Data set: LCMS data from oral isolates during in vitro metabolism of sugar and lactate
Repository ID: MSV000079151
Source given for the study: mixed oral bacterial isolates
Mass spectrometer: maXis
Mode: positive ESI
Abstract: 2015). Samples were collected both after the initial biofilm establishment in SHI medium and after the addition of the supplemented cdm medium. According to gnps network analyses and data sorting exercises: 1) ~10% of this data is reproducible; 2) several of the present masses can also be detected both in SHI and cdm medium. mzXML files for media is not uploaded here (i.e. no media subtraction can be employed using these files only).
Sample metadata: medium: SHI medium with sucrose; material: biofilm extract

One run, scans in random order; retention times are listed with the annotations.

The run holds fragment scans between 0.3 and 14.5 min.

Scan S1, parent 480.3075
ABUNDANT (30-100%) | 339.290 [C21H39O3+ loss of C2H8NO4P]
LESS ABUNDANT (10-30%) | 340.294 / 341.295
LOW ABUNDANCE (0-10%) | 93.071 [C7H9+] / 119.923 / 121.100 [C9H13+] / 135.111 / 139.110 [C9H15O+] / 149.131 [C11H17+] / 177.180 / 290.097 / 309.297 / 457.139 / 459.147
Scan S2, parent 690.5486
ABUNDANT (30-100%) | 184.073
LESS ABUNDANT (10-30%) | 549.479 / 549.518 / 687.455 / 690.548 [C38H77NO7P+ (precursor)]
LOW ABUNDANCE (0-10%) | 108.873 / 111.118 [C8H15+] / 221.092 [C9H18O4P+] / 281.171 / 339.295 / 365.185 [C20H30O4P+] / 550.522 [C35H68NO3+ loss of C3H9O4P] / 551.509 / 686.945
Scan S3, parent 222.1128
ABUNDANT (30-100%) | 149.023 [C8H5O3+ loss of C4H11N]
LESS ABUNDANT (10-30%) | 121.029 [C7H5O2+ loss of C5H11NO] / 158.028 / 177.054 [C10H9O3+ loss of C2H7N]
LOW ABUNDANCE (0-10%) | 93.033 [C6H5O+ loss of C6H11NO2] / 119.085 [C9H11+ loss of C3H5NO3] / 148.978 / 150.023 / 155.974 / 178.121 [C11H16NO+ loss of CO2] / 181.078 / 182.978 / 188.954 / 222.111 [C12H16NO3+ (precursor)]
Scan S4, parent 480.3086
ABUNDANT (30-100%) | 339.289 [C21H39O3+ loss of C2H8NO4P]
LESS ABUNDANT (10-30%) | 141.063 / 159.077 / 181.091 / 198.989 / 239.093 / 240.907 / 280.228 [C17H30NO2+] / 288.903 / 323.972 / 341.295 / 387.006
LOW ABUNDANCE (0-10%) | 340.327 / 419.175
Scan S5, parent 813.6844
ABUNDANT (30-100%) | 184.071 [C5H15NO4P+]
LESS ABUNDANT (10-30%) | 136.060 / 149.046 / 155.111 / 191.105 [C12H15O2+] / 207.041 / 246.999 / 299.063 / 616.172 / 760.988 / 797.655 [C46H90N2O6P+ loss of CH4]
LOW ABUNDANCE (0-10%) | 145.004 [C5H6O3P+] / 428.757 / 450.111

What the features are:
S1 (480.3075): The ion is C23H47NO7P+. Class: Glycerophospholipids. Estimated probability 0.93. tR 557 s.
S2 (690.5486): [M+H]+ of PC O-30:1, C38H76NO7P (rule-based lipid annotation). tR 782 s.
S3 (222.1128): The ion is C12H16NO3+. Estimated probability 0.90. tR 454 s.
S4 (480.3086): Lipid: LPE 18:1 (C23H46NO7P, [M+H]+). tR 559 s.
S5 (813.6844): [M+H]+ of SM 42:2;O2, C47H93N2O6P (rule-based lipid annotation). tR 659 s.
